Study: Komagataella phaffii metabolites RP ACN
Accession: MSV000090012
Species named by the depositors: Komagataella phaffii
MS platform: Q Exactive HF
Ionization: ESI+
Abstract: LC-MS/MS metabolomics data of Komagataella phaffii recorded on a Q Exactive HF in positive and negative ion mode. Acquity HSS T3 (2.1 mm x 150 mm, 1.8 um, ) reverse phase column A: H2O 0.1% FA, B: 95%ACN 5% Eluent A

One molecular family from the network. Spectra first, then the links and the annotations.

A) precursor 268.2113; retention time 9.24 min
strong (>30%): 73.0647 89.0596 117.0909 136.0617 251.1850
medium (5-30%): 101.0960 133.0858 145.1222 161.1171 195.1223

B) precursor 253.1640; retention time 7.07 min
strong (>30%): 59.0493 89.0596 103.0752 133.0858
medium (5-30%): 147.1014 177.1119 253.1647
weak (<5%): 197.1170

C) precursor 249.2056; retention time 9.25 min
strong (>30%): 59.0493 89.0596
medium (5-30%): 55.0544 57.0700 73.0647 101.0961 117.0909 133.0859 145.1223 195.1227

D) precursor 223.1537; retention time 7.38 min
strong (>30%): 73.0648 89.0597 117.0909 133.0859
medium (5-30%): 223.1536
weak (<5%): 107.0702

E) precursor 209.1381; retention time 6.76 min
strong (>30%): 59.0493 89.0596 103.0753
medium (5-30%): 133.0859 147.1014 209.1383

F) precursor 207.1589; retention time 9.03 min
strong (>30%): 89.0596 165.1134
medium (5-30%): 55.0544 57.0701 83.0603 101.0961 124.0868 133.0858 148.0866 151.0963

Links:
B vs E: delta m/z 44.0259, +C2H4O
B vs D: delta m/z 30.0103, +CH2O
E vs F: delta m/z 1.9792, +O -CH2
A vs D: delta m/z 45.0577, +C2H7N
C vs F: delta m/z 42.0467, +C3H6

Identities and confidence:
B: C11H24O6, seen as [M+H]+. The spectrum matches 2,5,8,11,14-Pentaoxahexadecan-16-ol, COCCOCCOCCOCCOCCO (MSI level 2). Compound class: Organooxygen compounds.
E: Composition C9H21O5+; not identified further. Class: Organooxygen compounds.
D: Composition C10H23O5+; not identified further. Class: Organooxygen compounds.
F: Composition C10H23O4+; not identified further. Class: Organooxygen compounds.
A: C12H30NO5+; most likely C12H26O5 as [M+NH4]+. No structure assigned. Class: Organooxygen compounds.
C: C13H29O4+; most likely C13H28O4 as [M+H]+. No structure assigned. Class: Organooxygen compounds.
